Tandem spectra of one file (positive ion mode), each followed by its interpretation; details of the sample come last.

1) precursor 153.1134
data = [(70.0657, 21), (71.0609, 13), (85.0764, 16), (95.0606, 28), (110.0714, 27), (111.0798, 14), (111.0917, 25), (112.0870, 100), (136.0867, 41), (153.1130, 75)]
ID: Ion formula C7H13N4+; adduct and structure open. Estimated probability 0.98. Eluted at 11.9 min.

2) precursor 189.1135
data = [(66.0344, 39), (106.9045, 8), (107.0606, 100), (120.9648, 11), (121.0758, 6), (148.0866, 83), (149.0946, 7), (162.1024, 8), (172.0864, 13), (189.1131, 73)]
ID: Ion formula C10H13N4+; adduct and structure open. Estimated probability 0.99. Eluted at 11.9 min.

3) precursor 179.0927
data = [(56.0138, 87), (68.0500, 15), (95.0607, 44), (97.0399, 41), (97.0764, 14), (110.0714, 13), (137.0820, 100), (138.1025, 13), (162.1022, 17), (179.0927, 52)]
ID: Ion formula C8H11N4O+; adduct and structure open. Estimated probability 0.98. Eluted at 11.9 min.

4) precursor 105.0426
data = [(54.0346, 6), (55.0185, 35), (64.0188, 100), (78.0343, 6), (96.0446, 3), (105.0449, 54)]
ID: Ion formula C6H5N2+; adduct and structure open. Estimated probability 0.91. Eluted at 11.9 min.

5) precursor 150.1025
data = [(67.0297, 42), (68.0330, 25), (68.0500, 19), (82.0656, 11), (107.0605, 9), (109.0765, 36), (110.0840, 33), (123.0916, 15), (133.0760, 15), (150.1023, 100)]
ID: Ion formula C8H12N3+; adduct and structure open. Estimated probability 0.97. Eluted at 11.9 min.

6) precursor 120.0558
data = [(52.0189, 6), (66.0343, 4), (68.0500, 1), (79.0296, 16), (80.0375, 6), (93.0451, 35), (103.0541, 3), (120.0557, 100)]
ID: Ion formula C6H6N3+; adduct and structure open. Estimated probability 1.00. Eluted at 11.9 min.

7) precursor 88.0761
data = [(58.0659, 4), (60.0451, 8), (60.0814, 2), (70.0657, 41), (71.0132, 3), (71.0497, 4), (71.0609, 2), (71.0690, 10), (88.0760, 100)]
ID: C4H10NO+; most likely C4H9NO as [M+H]+. No structure assigned. Estimated probability 0.98. Eluted at 11.9 min.
Structure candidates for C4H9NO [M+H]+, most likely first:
- 2-(1-Aziridinyl)ethanol, OCCN1CC1 9%
- pyrrolidin-3-ol, OC1CCNC1 4%
- other 87%

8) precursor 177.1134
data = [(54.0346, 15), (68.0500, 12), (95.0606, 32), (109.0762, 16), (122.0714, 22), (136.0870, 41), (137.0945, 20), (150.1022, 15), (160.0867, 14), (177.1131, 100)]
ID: Ion formula C9H13N4+; adduct and structure open. Estimated probability 1.00. Eluted at 11.9 min.

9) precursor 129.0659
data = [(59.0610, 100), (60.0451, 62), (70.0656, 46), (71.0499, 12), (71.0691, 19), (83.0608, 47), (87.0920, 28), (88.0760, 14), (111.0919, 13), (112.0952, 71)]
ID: Ion formula C5H9N2O2+; adduct and structure open. Estimated probability 0.99. Eluted at 11.9 min.

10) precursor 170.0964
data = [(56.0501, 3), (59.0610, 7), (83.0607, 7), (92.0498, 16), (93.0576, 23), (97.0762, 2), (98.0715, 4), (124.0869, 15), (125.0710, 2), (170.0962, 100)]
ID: Ion formula C12H12N+; adduct and structure open. Likely class: Benzene and substituted derivatives. Estimated probability 1.00. Eluted at 11.9 min.

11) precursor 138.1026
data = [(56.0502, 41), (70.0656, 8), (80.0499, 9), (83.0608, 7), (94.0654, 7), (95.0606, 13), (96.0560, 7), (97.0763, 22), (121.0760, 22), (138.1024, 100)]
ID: Ion formula C7H12N3+; adduct and structure open. Estimated probability 1.00. Eluted at 12.0 min.

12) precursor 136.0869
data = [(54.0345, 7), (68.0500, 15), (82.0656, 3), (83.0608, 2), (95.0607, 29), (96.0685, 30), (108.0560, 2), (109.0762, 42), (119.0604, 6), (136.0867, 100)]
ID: Ion formula C7H10N3+; adduct and structure open. Estimated probability 1.00. Eluted at 12.0 min.

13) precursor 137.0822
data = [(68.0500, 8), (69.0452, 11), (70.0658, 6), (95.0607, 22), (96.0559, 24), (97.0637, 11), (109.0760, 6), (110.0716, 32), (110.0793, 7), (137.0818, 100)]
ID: Ion formula C6H9N4+; adduct and structure open. Estimated probability 1.00. Eluted at 12.0 min.

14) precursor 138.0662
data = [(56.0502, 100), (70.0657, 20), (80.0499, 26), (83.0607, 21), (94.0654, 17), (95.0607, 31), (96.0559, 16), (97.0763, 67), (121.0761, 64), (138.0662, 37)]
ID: Ion formula C6H8N3O+; adduct and structure open. Estimated probability 1.00. Eluted at 12.0 min.

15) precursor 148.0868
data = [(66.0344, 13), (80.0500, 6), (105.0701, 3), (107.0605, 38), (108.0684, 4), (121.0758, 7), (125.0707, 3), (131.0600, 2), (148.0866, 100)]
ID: Ion formula C8H10N3+; adduct and structure open. Estimated probability 1.00. Eluted at 12.0 min.

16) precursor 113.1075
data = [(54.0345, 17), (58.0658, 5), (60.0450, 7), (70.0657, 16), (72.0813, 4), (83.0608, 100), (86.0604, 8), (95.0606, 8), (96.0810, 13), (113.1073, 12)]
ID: C6H13N2+; most likely C6H12N2 as [M+H]+. No structure assigned. Estimated probability 0.95. Eluted at 12.0 min.

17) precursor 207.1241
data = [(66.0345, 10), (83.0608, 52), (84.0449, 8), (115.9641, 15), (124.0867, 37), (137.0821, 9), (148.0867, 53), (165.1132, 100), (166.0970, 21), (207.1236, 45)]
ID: C10H15N4O+; most likely C10H14N4O as [M+H]+. No structure assigned. Estimated probability 0.91. Eluted at 12.0 min.

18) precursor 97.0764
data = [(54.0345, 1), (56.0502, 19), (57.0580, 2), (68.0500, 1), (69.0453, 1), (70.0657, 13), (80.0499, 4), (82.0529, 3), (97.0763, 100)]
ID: Ion formula C5H9N2+; adduct and structure open. Estimated probability 1.00. Eluted at 12.0 min.

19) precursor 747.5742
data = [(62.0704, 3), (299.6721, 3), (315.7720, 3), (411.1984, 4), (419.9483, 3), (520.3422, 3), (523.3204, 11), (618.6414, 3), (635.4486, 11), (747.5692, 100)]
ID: Unassigned. Eluted at 12.0 min.

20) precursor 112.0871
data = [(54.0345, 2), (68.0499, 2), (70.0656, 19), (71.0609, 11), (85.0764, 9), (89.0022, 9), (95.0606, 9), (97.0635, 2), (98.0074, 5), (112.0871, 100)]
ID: Ion formula C5H10N3+; adduct and structure open. Likely class: Azoles. Estimated probability 1.00. Eluted at 12.0 min.

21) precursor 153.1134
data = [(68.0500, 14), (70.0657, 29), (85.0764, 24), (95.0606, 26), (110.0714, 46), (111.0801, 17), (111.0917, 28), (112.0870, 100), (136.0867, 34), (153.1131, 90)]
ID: Ion formula C7H13N4+; adduct and structure open. Estimated probability 1.00. Eluted at 12.0 min.

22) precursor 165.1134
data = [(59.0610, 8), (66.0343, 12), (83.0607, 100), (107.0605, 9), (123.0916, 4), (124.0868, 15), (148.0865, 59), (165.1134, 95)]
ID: Ion formula C8H13N4+; adduct and structure open. Estimated probability 1.00. Eluted at 12.1 min.

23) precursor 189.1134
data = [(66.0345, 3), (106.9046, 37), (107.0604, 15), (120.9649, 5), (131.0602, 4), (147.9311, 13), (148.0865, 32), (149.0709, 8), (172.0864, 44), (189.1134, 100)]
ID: Ion formula C10H13N4+; adduct and structure open. Estimated probability 1.00. Eluted at 12.1 min.

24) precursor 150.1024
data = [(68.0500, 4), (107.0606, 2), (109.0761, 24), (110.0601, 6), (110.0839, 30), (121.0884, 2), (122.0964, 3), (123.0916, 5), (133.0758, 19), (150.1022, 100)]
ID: Ion formula C8H12N3+; adduct and structure open. Estimated probability 1.00. Eluted at 12.1 min.

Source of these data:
MS platform: Q Exactive Plus
Method: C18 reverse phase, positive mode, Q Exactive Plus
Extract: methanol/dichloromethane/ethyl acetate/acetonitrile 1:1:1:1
State: NC
Material: backyard soil
Setting: city: Rural Hall
Project: Universtiy of Oklahoma USA soils 2019
Tags: soil, citizen science
MassIVE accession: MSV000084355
